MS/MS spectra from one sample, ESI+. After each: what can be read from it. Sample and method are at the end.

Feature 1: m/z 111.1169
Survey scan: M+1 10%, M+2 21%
strong (>30%): 69.070 [C5H9+ (loss of C3H6)] 95.050 93.070 55.054 [C4H7+ (loss of C4H8)]
ID: The ion is C8H15+. (p = 1.00). Retention 422 s. Energy setting: 35.

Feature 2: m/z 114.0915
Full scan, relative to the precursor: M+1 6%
strong (>30%): 114.092 [C6H12NO+ (precursor)]
medium (5-30%): 79.055 [C6H7+ (loss of H2O + NH3)] 69.070 [C5H9+ (loss of CH3NO)] 96.081 [C6H10N+ (loss of H2O)] 55.054 [C4H7+ (loss of C2H5NO)]
weak (<5%): 97.065 [C6H9O+ (loss of NH3)] 68.050 [C4H6N+ (loss of C2H6O)] 95.050 55.018 [C3H3O+ (loss of C3H9N)] 71.049 [C4H7O+ (loss of C2H5N)] 67.055 [C5H7+ (loss of CH5NO)]
ID: The ion is C6H12NO+. (p = 1.00). Retention 423 s. Energy setting: 35.

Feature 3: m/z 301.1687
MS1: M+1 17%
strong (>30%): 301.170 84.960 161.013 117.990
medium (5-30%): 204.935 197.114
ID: No annotation. Retention 423 s. Energy setting: 35.

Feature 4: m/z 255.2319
strong (>30%): 69.070 [C5H9+ (loss of C11H22O2)] 57.070 [C4H9+ (loss of C12H22O2)] 55.055 [C4H7+] 81.070 [C6H9+ (loss of C10H22O2)] 149.993 71.086 [C5H11+ (loss of C11H20O2)] 97.102 [C7H13+ (loss of C9H18O2)] 225.043 93.071 [C7H9+ (loss of C9H22O2)] 79.055 [C6H7+ (loss of C10H24O2)] 67.055 [C5H7+ (loss of C11H24O2)] 217.758 218.789 189.941 109.101 [C8H13+ (loss of C8H18O2)] 118.134
ID: The ion is C16H31O2+. (p = 0.99). Retention 424 s. Energy setting: 35.
Ranked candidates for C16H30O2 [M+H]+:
- 1-hydroxyhexadec-11-en-2-one, CCCCC=CCCCCCCCCC(=O)CO (8%)
- 9E-Tetradecenyl acetate, CCCCC=CCCCCCCCCOC(C)=O (4%)
- something else (88%)

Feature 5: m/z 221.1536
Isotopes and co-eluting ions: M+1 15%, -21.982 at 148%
strong (>30%): 57.070 [C4H9+ (loss of C10H12O2)] 109.102 [C8H13+ (loss of C6H8O2)] 193.159 [C13H21O+ (loss of CO)] 111.081 [C7H11O+ (loss of C7H10O)] 137.097 [C9H13O+ (loss of C5H8O)] 121.065 [C8H9O+ (loss of C6H12O)] 119.086 [C9H11+ (loss of C5H10O2)] 83.086 [C6H11+ (loss of C8H10O2)] 67.054 [C5H7+ (loss of C9H14O2)] 81.070 [C6H9+ (loss of C8H12O2)] 175.149 [C13H19+ (loss of CH2O2)] 107.086 [C8H11+ (loss of C6H10O2)] 69.070 [C5H9+ (loss of C9H12O2)] 165.091 [C10H13O2+ (loss of C4H8)] 91.054 [C7H7+ (loss of C7H14O2)] 153.091 [C9H13O2+ (loss of C5H8)] 55.054 [C4H7+ (loss of C10H14O2)]
medium (5-30%): 121.101 [C9H13+ (loss of C5H8O2)] 79.055 [C6H7+ (loss of C8H14O2)] 133.101 [C10H13+ (loss of C4H8O2)] 95.086 [C7H11+ (loss of C7H10O2)] 221.155 [C14H21O2+ (precursor)]
ID: The ion is C14H21O2+. (p = 1.00). Retention 422 s. Energy setting: 35.

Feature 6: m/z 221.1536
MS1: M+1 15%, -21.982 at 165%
strong (>30%): 57.070 [C4H9+ (loss of C10H12O2)] 111.081 [C7H11O+ (loss of C7H10O)] 109.102 [C8H13+ (loss of C6H8O2)] 137.097 [C9H13O+ (loss of C5H8O)] 193.159 [C13H21O+ (loss of CO)] 165.092 [C10H13O2+ (loss of C4H8)] 83.086 [C6H11+ (loss of C8H10O2)] 81.070 [C6H9+ (loss of C8H12O2)] 175.149 [C13H19+ (loss of CH2O2)] 121.065 [C8H9O+ (loss of C6H12O)] 153.091 [C9H13O2+ (loss of C5H8)] 67.055 [C5H7+ (loss of C9H14O2)] 107.086 [C8H11+ (loss of C6H10O2)] 119.086 [C9H11+ (loss of C5H10O2)] 55.054 [C4H7+ (loss of C10H14O2)] 133.102 [C10H13+ (loss of C4H8O2)]
medium (5-30%): 95.086 [C7H11+ (loss of C7H10O2)] 91.055 [C7H7+ (loss of C7H14O2)] 69.070 [C5H9+ (loss of C9H12O2)] 135.081 [C9H11O+ (loss of C5H10O)] 93.070 [C7H9+ (loss of C7H12O2)] 105.070 [C8H9+ (loss of C6H12O2)]
ID: The ion is C14H21O2+. (p = 1.00). Retention 427 s. Energy setting: 35.

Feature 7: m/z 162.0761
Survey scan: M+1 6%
strong (>30%): 73.029 [C3H5O2+ (loss of C3H7NO2)]
medium (5-30%): 116.071 [C5H10NO2+ (loss of CH2O2)] 70.066 [C4H8N+ (loss of C2H4O4)]
ID: The ion is C6H12NO4+. (p = 0.99). Retention 427 s. Energy setting: 35.

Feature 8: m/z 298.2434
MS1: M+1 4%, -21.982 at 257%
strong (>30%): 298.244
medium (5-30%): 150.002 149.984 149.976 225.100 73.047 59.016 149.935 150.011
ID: No confident match or formula. Retention 423 s. Energy setting: 35.

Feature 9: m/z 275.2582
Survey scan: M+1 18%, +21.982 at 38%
strong (>30%): 59.050 [C3H7O+] 71.086 [C5H11+] 85.102 [C6H13+ (loss of C10H22O3)]
medium (5-30%): 57.070 [C4H9+] 117.092 [C6H13O2+ (loss of C10H22O)]
weak (<5%): 69.070 [C5H9+]
ID: Likely formula C16H34O3 ([M+H]+, ion C16H35O3+). (p = 0.99). Retention 419 s. Energy setting: 35.
Ranked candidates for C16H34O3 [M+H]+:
- 1-(1-decoxypropan-2-yloxy)propan-2-ol, CCCCCCCCCCOCC(C)OCC(C)O (11%)
- CC(C)CCCC(C)CCOCC(C)OCC(C)O (in silico) (8%)
- something else (81%)

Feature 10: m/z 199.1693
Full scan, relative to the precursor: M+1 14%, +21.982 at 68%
strong (>30%): 69.070 [C5H9+ (loss of C7H14O2)] 111.117 [C8H15+ (loss of C4H8O2)]
medium (5-30%): 55.055 [C4H7+ (loss of C8H16O2)] 74.097 83.086 [C6H11+ (loss of C6H12O2)]
weak (<5%): 71.049 [C4H7O+ (loss of C8H16O)] 67.055 106.964
ID: The ion is C12H23O2+. (p = 1.00). Retention 418 s. Energy setting: 35.

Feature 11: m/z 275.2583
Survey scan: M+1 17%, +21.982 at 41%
strong (>30%): 59.050 [C3H7O+] 71.086 [C5H11+] 85.102 [C6H13+ (loss of C10H22O3)]
medium (5-30%): 57.070 [C4H9+] 117.091 [C6H13O2+ (loss of C10H22O)]
weak (<5%): 69.070 [C5H9+]
ID: Likely formula C16H34O3 ([M+H]+, ion C16H35O3+). (p = 0.99). Retention 425 s. Energy setting: 35.
Ranked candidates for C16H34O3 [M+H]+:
- 1-(1-decoxypropan-2-yloxy)propan-2-ol, CCCCCCCCCCOCC(C)OCC(C)O (11%)
- CC(C)CCCC(C)CCOCC(C)OCC(C)O (in silico) (8%)
- something else (81%)

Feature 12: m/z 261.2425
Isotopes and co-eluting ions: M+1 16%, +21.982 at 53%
strong (>30%): 59.050 [C3H7O+] 57.070 [C4H9+] 103.076 [C5H11O2+ (loss of C10H22O)]
medium (5-30%): 71.086 [C5H11+ (loss of C10H22O3)] 85.102 [C6H13+ (loss of C9H20O3)]
weak (<5%): 121.086
ID: Likely formula C15H32O3 ([M+H]+, ion C15H33O3+). (p = 0.97). Retention 429 s. Energy setting: 35.
Ranked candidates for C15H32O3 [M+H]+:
- 1-[2-(2-methoxyethoxy)ethoxy]decane, CCCCCCCCCCOCCOCCOC (45%)
- something else (55%)

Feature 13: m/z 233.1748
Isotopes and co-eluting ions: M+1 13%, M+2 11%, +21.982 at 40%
strong (>30%): 57.034 [C3H5O+ (loss of C9H20O3)] 59.050 [C3H7O+ (loss of C9H18O3)]
medium (5-30%): 81.070 [C6H9+ (loss of C6H16O4)] 97.065 [C6H9O+ (loss of C6H16O3)] 141.066 99.081 [C6H11O+ (loss of C6H14O3)]
weak (<5%): 191.095 76.074 203.004
ID: The ion is C12H25O4+. (p = 0.98). Retention 422 s. Energy setting: 35.
Ranked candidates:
- C=CCOCC(C)OCC(C)OCC(C)O as [M+H]+ (5%)
- Tetrapropylene glycol, CC(O)COC(C)COC(C)COC(C)CO as [M+H-H2O]+ (5%)
- something else (90%)

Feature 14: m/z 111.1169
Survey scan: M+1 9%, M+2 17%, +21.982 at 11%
strong (>30%): 69.070 [C5H9+ (loss of C3H6)] 55.055 [C4H7+ (loss of C4H8)] 93.070 91.055
ID: The ion is C8H15+. (p = 1.00). Retention 427 s. Energy setting: 35.

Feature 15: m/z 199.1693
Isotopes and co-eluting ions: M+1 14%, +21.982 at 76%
strong (>30%): 69.070 [C5H9+ (loss of C7H14O2)] 111.117 [C8H15+ (loss of C4H8O2)]
medium (5-30%): 55.055 [C4H7+ (loss of C8H16O2)] 74.097 83.086 [C6H11+ (loss of C6H12O2)]
weak (<5%): 104.948 71.049 [C4H7O+ (loss of C8H16O)] 81.070 57.070
ID: The ion is C12H23O2+. (p = 1.00). Retention 429 s. Energy setting: 35.

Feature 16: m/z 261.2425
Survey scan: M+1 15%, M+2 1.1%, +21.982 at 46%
strong (>30%): 59.050 [C3H7O+] 57.070 [C4H9+] 103.076 [C5H11O2+ (loss of C10H22O)]
medium (5-30%): 71.086 [C5H11+ (loss of C10H22O3)] 85.102 [C6H13+ (loss of C9H20O3)]
ID: Likely formula C15H32O3 ([M+H]+, ion C15H33O3+). Class: Organooxygen compounds. (p = 0.97). Retention 423 s. Energy setting: 35.
Ranked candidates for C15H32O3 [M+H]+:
- 1-[2-(2-methoxyethoxy)ethoxy]decane, CCCCCCCCCCOCCOCCOC (45%)
- something else (55%)

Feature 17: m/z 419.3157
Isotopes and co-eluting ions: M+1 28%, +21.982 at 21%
strong (>30%): 149.024 [C8H5O3+] 71.086 [C5H11+]
medium (5-30%): 85.102 [C6H13+] 57.070 [C4H9+] 167.035 [C8H7O4+]
weak (<5%): 290.943 377.780 170.876
ID: Level 4: C26H42O4 | [M+H]+. Retention 422 s. Energy setting: 35.

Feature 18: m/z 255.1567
strong (>30%): 255.158 [C12H24NaO4+ (precursor)]
medium (5-30%): 69.070 [C5H9+ (loss of C7H15NaO4)] 57.070 [C4H9+ (loss of C8H15NaO4)] 83.086 [C6H11+ (loss of C6H13NaO4)] 93.070 [C7H9+ (loss of C5H15NaO4)] 81.070 [C6H9+ (loss of C6H15NaO4)] 55.055 [C4H7+] 135.117 [C10H15+ (loss of C2H9NaO4)] 95.086 [C7H11+ (loss of C5H13NaO4)] 109.101 [C8H13+ (loss of C4H11NaO4)] 205.961 53.999
ID: The ion is C12H24NaO4+. This ion alone may not settle the call. (p = 0.96). Retention 422 s. Energy setting: 35.

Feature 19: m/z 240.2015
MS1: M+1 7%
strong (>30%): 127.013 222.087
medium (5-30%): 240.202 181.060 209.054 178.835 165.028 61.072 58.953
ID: Not annotated. Retention 418 s. Energy setting: 35.

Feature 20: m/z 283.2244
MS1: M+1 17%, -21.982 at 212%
strong (>30%): 283.226 [C15H32NaO3+ (precursor)]
weak (<5%): 81.070 [C6H9+] 57.070 [C4H9+] 83.086 [C6H11+] 209.801
ID: Likely formula C15H32O3 ([M+Na]+, ion C15H32NaO3+). This ion alone may not settle the call. (p = 0.90). Retention 420 s. Energy setting: 35.

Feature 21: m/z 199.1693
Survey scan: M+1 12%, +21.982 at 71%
strong (>30%): 69.070 [C5H9+ (loss of C7H14O2)] 111.117 [C8H15+ (loss of C4H8O2)]
medium (5-30%): 55.055 [C4H7+ (loss of C8H16O2)] 74.097 83.086 [C6H11+ (loss of C6H12O2)] 57.070 [C4H9+ (loss of C8H14O2)]
weak (<5%): 71.049 [C4H7O+ (loss of C8H16O)] 100.076
ID: The ion is C12H23O2+. (p = 1.00). Retention 424 s. Energy setting: 35.

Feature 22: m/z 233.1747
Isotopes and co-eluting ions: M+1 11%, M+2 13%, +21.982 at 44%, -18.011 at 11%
strong (>30%): 57.034 [C3H5O+ (loss of C9H20O3)] 59.050 [C3H7O+ (loss of C9H18O3)]
medium (5-30%): 72.045 115.076 [C6H11O2+ (loss of C6H14O2)] 81.070 [C6H9+ (loss of C6H16O4)] 55.054 [C4H7+ (loss of C8H18O4)] 141.066 73.029 [C3H5O2+ (loss of C9H20O2)] 72.921 149.851 168.956
weak (<5%): 118.850 78.097 71.078 190.110 131.126 61.990
ID: The ion is C12H25O4+. (p = 0.98). Retention 427 s. Energy setting: 35.
Ranked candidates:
- C=CCOCC(C)OCC(C)OCC(C)O as [M+H]+ (5%)
- Tetrapropylene glycol, CC(O)COC(C)COC(C)COC(C)CO as [M+H-H2O]+ (5%)
- something else (90%)

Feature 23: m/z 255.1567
strong (>30%): 255.158 [C12H24NaO4+ (precursor)]
medium (5-30%): 69.070 [C5H9+ (loss of C7H15NaO4)] 55.055 [C4H7+] 57.070 [C4H9+ (loss of C8H15NaO4)] 93.070 [C7H9+ (loss of C5H15NaO4)] 83.086 [C6H11+ (loss of C6H13NaO4)] 95.086 [C7H11+ (loss of C5H13NaO4)] 225.045 67.055 [C5H7+ (loss of C7H17NaO4)] 97.101 [C7H13+ (loss of C5H11NaO4)] 146.987 81.070 [C6H9+ (loss of C6H15NaO4)] 121.102 [C9H13+ (loss of C3H11NaO4)] 59.028 72.990 [H2NaO3+ (loss of C12H22O)]
ID: The ion is C12H24NaO4+. This ion alone may not settle the call. (p = 0.96). Retention 428 s. Energy setting: 35.

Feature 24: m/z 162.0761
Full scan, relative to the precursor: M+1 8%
strong (>30%): 73.029 [C3H5O2+ (loss of C3H7NO2)]
medium (5-30%): 116.071 [C5H10NO2+ (loss of CH2O2)] 70.066 [C4H8N+ (loss of C2H4O4)]
weak (<5%): 162.077 [C6H12NO4+ (precursor)]
ID: The ion is C6H12NO4+. (p = 0.99). Retention 421 s. Energy setting: 35.

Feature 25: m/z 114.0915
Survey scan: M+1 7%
strong (>30%): 114.092 [C6H12NO+ (precursor)]
medium (5-30%): 79.055 [C6H7+ (loss of H2O + NH3)] 69.070 [C5H9+ (loss of CH3NO)] 96.081 [C6H10N+ (loss of H2O)] 55.055 [C4H7+ (loss of C2H5NO)]
weak (<5%): 97.065 [C6H9O+ (loss of NH3)] 79.057 67.054 [C5H7+ (loss of CH5NO)] 68.050 [C4H6N+ (loss of C2H6O)] 55.018 [C3H3O+ (loss of C3H9N)] 86.097 [C5H12N+ (loss of CO)] 72.081 [C4H10N+ (loss of C2H2O)] 95.050 54.973
ID: The ion is C6H12NO+. (p = 1.00). Retention 429 s. Energy setting: 35.

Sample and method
Species: Vibrio cholerae
Mass spectrometer: Thermo Fusion Orbitrap
Run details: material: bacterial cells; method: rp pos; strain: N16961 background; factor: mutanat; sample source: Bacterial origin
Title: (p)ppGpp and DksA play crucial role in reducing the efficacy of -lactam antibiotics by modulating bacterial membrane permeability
